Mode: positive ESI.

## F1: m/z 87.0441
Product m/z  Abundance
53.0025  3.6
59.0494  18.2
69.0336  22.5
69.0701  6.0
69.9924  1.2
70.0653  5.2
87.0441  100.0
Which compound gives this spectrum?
Formula C4H6O2 ([M+H]+), rings plus double bonds: 2. No structure assigned. Retention 2 s.
Annotated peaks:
87.0441: precursor
69.0336: C4H5O+
59.0494: C3H7O+
53.0025: C3HO+

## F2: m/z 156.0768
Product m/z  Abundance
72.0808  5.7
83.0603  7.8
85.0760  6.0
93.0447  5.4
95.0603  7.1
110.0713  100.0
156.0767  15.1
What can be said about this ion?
Putatively histidine (C6H9N3O2, [M+H]+): C(=O)(O)C(N)Cc1cnc[nH]1. Class: Organic acids and derivatives > Carboxylic acids and derivatives. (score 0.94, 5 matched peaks). Retention 15 s.
Annotated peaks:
156.0767: precursor
110.0713: C5H8N3+ histidine immonium
95.0603: C5H7N2+
93.0447: C5H5N2+
83.0603: C4H7N2+ (*Cc1cnc[nH]1)

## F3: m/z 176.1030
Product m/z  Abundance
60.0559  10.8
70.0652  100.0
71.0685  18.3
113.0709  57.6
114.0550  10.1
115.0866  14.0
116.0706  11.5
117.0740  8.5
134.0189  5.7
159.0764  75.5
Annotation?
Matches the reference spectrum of Citrulline. Formula C6H13N3O3, ion [M+H]+, structure NC(=O)NCCCC(N)C(=O)O. Compound class: Organic acids and derivatives > Carboxylic acids and derivatives. Retention 20 s.
Annotated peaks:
159.0764: C6H11N2O3+
116.0706: C5H10NO2+ (*CCCC(N)C(=O)O)
115.0866: C5H11N2O+
114.0550: C5H8NO2+
113.0709: C5H9N2O+
70.0652: C4H8N+

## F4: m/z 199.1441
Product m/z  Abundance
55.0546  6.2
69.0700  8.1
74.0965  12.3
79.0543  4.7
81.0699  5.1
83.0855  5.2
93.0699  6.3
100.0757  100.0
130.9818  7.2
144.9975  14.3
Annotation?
Composition C10H19N2O2+; not identified further. Retention 32 s.
Annotated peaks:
100.0757: C5H10NO+
93.0699: C7H9+
83.0855: C6H11+
81.0699: C6H9+
79.0543: C6H7+
74.0965: C4H12N+
69.0700: C5H9+
55.0546: C4H7+

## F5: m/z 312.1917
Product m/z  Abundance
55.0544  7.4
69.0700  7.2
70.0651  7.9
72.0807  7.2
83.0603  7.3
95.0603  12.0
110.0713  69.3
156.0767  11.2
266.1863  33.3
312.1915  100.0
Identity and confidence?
C15H26N3O4+; most likely C15H25N3O4 as [M+H]+. No structure assigned. Class: Carboxylic acids and derivatives. Retention 56 s.
Possible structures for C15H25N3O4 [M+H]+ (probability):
CCCCCC1OC(O)CC1n1cnc(CC(N)C(=O)O)c1 (0.29)
O=C(CCCCCCCCO)NC(Cc1cnc[nH]1)C(=O)O (in silico) (0.04)
none of these (0.67)
Annotated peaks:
312.1915: precursor
266.1863: C14H24N3O2+
156.0767: C6H10N3O2+
110.0713: C5H8N3+
95.0603: C5H7N2+
83.0603: C4H7N2+
72.0807: C4H10N+
70.0651: C4H8N+
69.0700: C5H9+
55.0544: C4H7+

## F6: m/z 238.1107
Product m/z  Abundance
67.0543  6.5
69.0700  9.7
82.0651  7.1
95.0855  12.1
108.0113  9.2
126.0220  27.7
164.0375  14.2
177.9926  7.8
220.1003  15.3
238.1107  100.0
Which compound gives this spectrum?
C9H20NO4S+; most likely C9H19NO4S as [M+H]+. No structure assigned. Class: Organic sulfonic acids and derivatives. Retention 119 s.
Annotated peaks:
238.1107: precursor
220.1003: C9H18NO3S+
164.0375: C5H10NO3S+
126.0220: C2H8NO3S+
108.0113: C2H6NO2S+
95.0855: C7H11+
82.0651: C5H8N+
69.0700: C5H9+
67.0543: C5H7+

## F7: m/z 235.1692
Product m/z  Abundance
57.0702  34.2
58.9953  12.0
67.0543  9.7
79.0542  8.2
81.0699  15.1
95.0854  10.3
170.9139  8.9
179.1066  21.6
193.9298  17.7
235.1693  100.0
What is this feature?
Composition C15H23O2+; not identified further. Retention 120 s.
Annotated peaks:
235.1693: precursor
179.1066: C11H15O2+
95.0854: C7H11+
81.0699: C6H9+
79.0542: C6H7+
67.0543: C5H7+
57.0702: C4H9+

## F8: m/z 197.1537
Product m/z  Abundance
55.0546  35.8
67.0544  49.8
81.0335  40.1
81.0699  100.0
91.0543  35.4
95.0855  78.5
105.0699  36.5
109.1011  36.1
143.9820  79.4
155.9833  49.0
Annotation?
Composition C12H21O2+; not identified further. Retention 122 s.
Annotated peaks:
109.1011: C8H13+
105.0699: C8H9+
95.0855: C7H11+
91.0543: C7H7+
81.0699: C6H9+
81.0335: C5H5O+
67.0544: C5H7+
55.0546: C4H7+

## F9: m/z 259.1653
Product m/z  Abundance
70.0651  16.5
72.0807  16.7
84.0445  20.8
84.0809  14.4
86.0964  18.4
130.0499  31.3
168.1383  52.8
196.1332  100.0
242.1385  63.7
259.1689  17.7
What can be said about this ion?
Tentative composition C12H23N2O4+. Retention 123 s.
Annotated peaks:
242.1385: C12H20NO4+
196.1332: C11H18NO2+
168.1383: C10H18NO+
130.0499: C5H8NO3+
86.0964: C5H12N+
84.0809: C5H10N+
84.0445: C4H6NO+
72.0807: C4H10N+
70.0651: C4H8N+

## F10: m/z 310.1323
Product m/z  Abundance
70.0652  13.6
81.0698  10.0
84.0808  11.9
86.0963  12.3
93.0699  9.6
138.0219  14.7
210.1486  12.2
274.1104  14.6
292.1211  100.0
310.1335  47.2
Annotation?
Composition C12H24NO6S+; not identified further. Retention 132 s.
Annotated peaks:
310.1335: precursor
292.1211: C12H22NO5S+
274.1104: C12H20NO4S+
210.1486: C12H20NO2+
138.0219: C3H8NO3S+
93.0699: C7H9+
86.0963: C5H12N+
84.0808: C5H10N+
81.0698: C6H9+
70.0652: C4H8N+

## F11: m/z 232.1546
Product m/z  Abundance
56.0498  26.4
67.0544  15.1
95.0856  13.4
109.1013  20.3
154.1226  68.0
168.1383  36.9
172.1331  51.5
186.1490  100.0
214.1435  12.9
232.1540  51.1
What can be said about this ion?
Composition C11H22NO4+; not identified further. Class: Carboxylic acids and derivatives. Retention 133 s.
Annotated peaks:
232.1540: precursor
214.1435: C11H20NO3+
186.1490: C10H20NO2+
172.1331: C9H18NO2+
168.1383: C10H18NO+
154.1226: C9H16NO+
109.1013: C8H13+
95.0856: C7H11+
67.0544: C5H7+
56.0498: C3H6N+

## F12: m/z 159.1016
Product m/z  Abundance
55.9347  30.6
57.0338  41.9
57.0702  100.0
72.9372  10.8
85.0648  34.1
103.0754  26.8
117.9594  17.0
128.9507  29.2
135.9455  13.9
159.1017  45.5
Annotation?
Composition C8H15O3+; not identified further. Retention 137 s.
Possible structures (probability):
3-oxopropyl 3-methylbutanoate, CC(C)CC(=O)OCCC=O as [M+H]+ (0.18)
3-(3-methylbutyryl)-glycerol, CC(C)CC(=O)OCC(O)CO as [M+H-H2O]+ (0.07)
pentanoic acid 2,3-dihydroxy-propyl ester, CCCCC(=O)OCC(O)CO as [M+H-H2O]+ (0.05)
none of these (0.70)
Annotated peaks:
159.1017: precursor
103.0754: C5H11O2+
85.0648: C5H9O+
57.0702: C4H9+
57.0338: C3H5O+

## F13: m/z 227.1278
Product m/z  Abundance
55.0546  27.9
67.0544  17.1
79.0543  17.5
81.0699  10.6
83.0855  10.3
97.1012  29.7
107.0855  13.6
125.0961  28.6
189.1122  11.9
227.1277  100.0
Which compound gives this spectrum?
Composition C12H19O4+; not identified further. Retention 141 s.
Annotated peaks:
227.1277: precursor
189.1122: C9H17O4+
125.0961: C8H13O+
107.0855: C8H11+
97.1012: C7H13+
83.0855: C6H11+
81.0699: C6H9+
79.0543: C6H7+
67.0544: C5H7+
55.0546: C4H7+

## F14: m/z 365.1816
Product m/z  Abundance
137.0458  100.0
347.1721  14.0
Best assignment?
C17H25N4O5+; most likely C17H24N4O5 as [M+H]+. No structure assigned. Class: Purine nucleosides. Retention 141 s.
Annotated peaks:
347.1721: C17H23N4O4+
137.0458: C5H5N4O+

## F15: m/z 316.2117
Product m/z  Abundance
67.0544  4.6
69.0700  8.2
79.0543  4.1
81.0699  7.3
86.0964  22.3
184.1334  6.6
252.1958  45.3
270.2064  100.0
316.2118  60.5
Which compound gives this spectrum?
Level 3: related to the [M+H]+ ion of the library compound, CC(C)CC(NCCCCCC(=O)O)C(=O)O, with +C4H6O (+70.0419 Da). (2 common, 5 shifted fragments) Formula C16H29NO5, [M+H]+. The link is tentative. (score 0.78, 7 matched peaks). Retention 141 s.
Annotated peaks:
316.2118: precursor
270.2064: C15H28NO3+
252.1958: C15H26NO2+
184.1334: C10H18NO2+
86.0964: C5H12N+
69.0700: C5H9+

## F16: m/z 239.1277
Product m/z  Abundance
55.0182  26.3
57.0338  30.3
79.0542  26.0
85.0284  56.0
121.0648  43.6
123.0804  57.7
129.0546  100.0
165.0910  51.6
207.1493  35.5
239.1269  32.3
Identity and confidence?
Composition C13H19O4+; not identified further. Retention 141 s.
Annotated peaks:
239.1269: precursor
165.0910: C10H13O2+
129.0546: C6H9O3+
123.0804: C8H11O+
121.0648: C8H9O+
85.0284: C4H5O2+
79.0542: C6H7+
57.0338: C3H5O+
55.0182: C3H3O+

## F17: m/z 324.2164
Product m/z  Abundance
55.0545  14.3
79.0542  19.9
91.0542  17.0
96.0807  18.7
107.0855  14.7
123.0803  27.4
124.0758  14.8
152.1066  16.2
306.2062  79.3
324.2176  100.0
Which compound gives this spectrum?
Composition C18H30NO4+; not identified further. Retention 145 s.
Annotated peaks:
324.2176: precursor
306.2062: C18H28NO3+
152.1066: C9H14NO+
124.0758: C7H10NO+
123.0803: C8H11O+
107.0855: C8H11+
96.0807: C6H10N+
91.0542: C7H7+
79.0542: C6H7+
55.0545: C4H7+

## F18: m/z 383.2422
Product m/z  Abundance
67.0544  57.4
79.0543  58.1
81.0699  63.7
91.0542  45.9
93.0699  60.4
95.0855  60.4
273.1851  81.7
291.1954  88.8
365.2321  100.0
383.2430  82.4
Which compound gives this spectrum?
Tentative composition C21H35O6+. Retention 148 s.
Annotated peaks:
383.2430: precursor
365.2321: C21H33O5+
291.1954: C18H27O3+
273.1851: C18H25O2+
95.0855: C7H11+
93.0699: C7H9+
91.0542: C7H7+
81.0699: C6H9+
79.0543: C6H7+
67.0544: C5H7+

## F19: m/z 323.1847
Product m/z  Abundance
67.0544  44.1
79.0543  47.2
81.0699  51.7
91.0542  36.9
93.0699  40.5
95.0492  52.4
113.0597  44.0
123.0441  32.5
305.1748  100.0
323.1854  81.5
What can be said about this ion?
Composition C18H27O5+; not identified further. Retention 148 s.
Annotated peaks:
323.1854: precursor
305.1748: C18H25O4+
123.0441: C7H7O2+
113.0597: C6H9O2+
95.0492: C6H7O+
93.0699: C7H9+
91.0542: C7H7+
81.0699: C6H9+
79.0543: C6H7+
67.0544: C5H7+

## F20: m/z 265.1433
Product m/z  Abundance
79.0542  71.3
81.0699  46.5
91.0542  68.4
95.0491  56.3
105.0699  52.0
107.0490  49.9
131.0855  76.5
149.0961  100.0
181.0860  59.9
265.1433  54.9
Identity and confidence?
Composition C15H21O4+; not identified further. Retention 149 s.
Annotated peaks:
265.1433: precursor
181.0860: C10H13O3+
149.0961: C10H13O+
131.0855: C10H11+
107.0490: C7H7O+
105.0699: C8H9+
95.0491: C6H7O+
91.0542: C7H7+
81.0699: C6H9+
79.0542: C6H7+

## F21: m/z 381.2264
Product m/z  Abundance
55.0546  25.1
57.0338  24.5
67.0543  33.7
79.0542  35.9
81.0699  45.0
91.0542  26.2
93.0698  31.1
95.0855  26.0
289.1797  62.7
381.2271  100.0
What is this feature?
Tentative composition C21H33O6+. Retention 150 s.
Annotated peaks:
381.2271: precursor
289.1797: C18H25O3+
95.0855: C7H11+
93.0698: C7H9+
91.0542: C7H7+
81.0699: C6H9+
79.0542: C6H7+
67.0543: C5H7+
57.0338: C3H5O+
55.0546: C4H7+

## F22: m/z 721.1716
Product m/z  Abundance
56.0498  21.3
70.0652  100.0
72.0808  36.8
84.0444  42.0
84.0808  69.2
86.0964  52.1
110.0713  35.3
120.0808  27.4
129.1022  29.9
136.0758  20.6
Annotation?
Formula C23H36N4O20S ([M+H]+), rings plus double bonds: 8. No structure assigned. Retention 151 s.
Annotated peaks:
136.0758: C8H10NO+
129.1022: C6H13N2O+
120.0808: C8H10N+
110.0713: C5H8N3+
86.0964: C5H12N+
84.0808: C5H10N+
84.0444: C4H6NO+
72.0808: C4H10N+
70.0652: C4H8N+
56.0498: C3H6N+

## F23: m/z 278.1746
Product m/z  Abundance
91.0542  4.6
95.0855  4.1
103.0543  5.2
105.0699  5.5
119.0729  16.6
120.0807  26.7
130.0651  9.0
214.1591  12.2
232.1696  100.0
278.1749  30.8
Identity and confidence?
C16H24NO3+; most likely C16H23NO3 as [M+H]+. No structure assigned. Class: Carboxylic acids and derivatives. Retention 153 s.
Possible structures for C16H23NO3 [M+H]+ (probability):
CCCCCC(=O)CNC(Cc1ccccc1)C(=O)O (in silico) (0.18)
none of these (0.82)
Annotated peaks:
278.1749: precursor
232.1696: C15H22NO+
214.1591: C15H20N+
130.0651: C9H8N+
120.0807: C8H10N+
119.0729: C8H9N+•
105.0699: C8H9+
103.0543: C8H7+
95.0855: C7H11+
91.0542: C7H7+

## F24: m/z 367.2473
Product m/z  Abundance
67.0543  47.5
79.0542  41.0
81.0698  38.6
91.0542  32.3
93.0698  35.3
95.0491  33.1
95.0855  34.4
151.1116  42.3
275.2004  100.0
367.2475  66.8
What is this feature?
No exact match. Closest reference: FA 18:2;O3 ([M+H-H2O]+ 311.2217), shifted by +56.0262 (+C3H4O). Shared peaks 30, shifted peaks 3. Ion formula C21H35O5+. The formula is firmer than the structure. Retention 158 s.
Annotated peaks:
367.2475: precursor
275.2004: C18H27O2+
151.1116: C10H15O+
95.0855: C7H11+
95.0491: C6H7O+
93.0698: C7H9+
91.0542: C7H7+
81.0698: C6H9+
79.0542: C6H7+
67.0543: C5H7+

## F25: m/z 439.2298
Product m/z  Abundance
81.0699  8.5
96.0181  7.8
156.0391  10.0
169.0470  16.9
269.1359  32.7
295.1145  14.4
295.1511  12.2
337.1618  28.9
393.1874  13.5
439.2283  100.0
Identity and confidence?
C21H36NaO8+; most likely C21H36O8 as [M+Na]+. No structure assigned. Retention 159 s.
Annotated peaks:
439.2283: precursor
393.1874: C19H30NaO7+
337.1618: C16H26NaO6+
295.1511: C14H24NaO5+
295.1145: C13H20NaO6+
269.1359: C12H22NaO5+
169.0470: C6H10NaO4+
81.0699: C6H9+

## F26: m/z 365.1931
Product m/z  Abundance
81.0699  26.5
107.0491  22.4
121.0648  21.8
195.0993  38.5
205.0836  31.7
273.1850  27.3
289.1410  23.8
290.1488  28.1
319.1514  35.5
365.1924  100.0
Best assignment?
C18H30NaO6+; most likely C18H30O6 as [M+Na]+. No structure assigned. Retention 161 s.
Annotated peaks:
365.1924: precursor
319.1514: C16H24NaO5+
290.1488: C15H23NaO4+•
289.1410: C15H22NaO4+
273.1850: C18H25O2+
205.0836: C10H14NaO3+
195.0993: C9H16NaO3+
121.0648: C8H9O+
107.0491: C7H7O+
81.0699: C6H9+

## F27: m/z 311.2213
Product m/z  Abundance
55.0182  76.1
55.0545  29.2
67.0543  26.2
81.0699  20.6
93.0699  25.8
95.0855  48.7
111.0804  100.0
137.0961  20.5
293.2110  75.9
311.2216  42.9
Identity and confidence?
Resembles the [M+H]+ spectrum of FA 18:2;O (m/z 297.2424); the precursor differs by +O -H2. 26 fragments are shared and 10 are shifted. Ion C18H31O4+, neutral C18H30O4. The formula is firmer than the structure. Retention 161 s.
Annotated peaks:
311.2216: precursor
293.2110: C18H29O3+
137.0961: C9H13O+
111.0804: C7H11O+
95.0855: C7H11+
93.0699: C7H9+
81.0699: C6H9+
67.0543: C5H7+
55.0545: C4H7+
55.0182: C3H3O+

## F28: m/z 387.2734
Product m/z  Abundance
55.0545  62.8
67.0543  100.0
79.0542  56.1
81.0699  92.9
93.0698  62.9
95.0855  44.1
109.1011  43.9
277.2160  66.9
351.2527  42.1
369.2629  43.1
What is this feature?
C21H39O6+; most likely C21H38O6 as [M+H]+. No structure assigned. Retention 165 s.
Annotated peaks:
369.2629: C21H37O5+
351.2527: C21H35O4+
277.2160: C18H29O2+
109.1011: C8H13+
95.0855: C7H11+
93.0698: C7H9+
81.0699: C6H9+
79.0542: C6H7+
67.0543: C5H7+
55.0545: C4H7+

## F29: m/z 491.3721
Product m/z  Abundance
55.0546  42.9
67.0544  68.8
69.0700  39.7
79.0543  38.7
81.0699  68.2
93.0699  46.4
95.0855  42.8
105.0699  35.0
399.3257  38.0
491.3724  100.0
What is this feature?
Level 4: C30H51O5+. Retention 166 s.
Annotated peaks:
491.3724: precursor
399.3257: C27H43O2+
105.0699: C8H9+
95.0855: C7H11+
93.0699: C7H9+
81.0699: C6H9+
79.0543: C6H7+
69.0700: C5H9+
67.0544: C5H7+
55.0546: C4H7+

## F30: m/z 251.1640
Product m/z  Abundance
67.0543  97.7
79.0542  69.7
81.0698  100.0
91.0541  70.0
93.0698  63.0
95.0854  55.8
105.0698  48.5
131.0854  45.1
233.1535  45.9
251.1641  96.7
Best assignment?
Composition C15H23O3+; not identified further. Retention 167 s.
Annotated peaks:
251.1641: precursor
233.1535: C15H21O2+
131.0854: C10H11+
105.0698: C8H9+
95.0854: C7H11+
93.0698: C7H9+
91.0541: C7H7+
81.0698: C6H9+
79.0542: C6H7+
67.0543: C5H7+

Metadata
Source: Mus musculus
Instrument: Q Exactive
Preparation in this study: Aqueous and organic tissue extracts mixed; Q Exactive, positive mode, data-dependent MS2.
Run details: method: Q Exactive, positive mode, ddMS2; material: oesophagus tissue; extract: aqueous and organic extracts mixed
Title: Mice GIMap Oesophagus Positive
Repository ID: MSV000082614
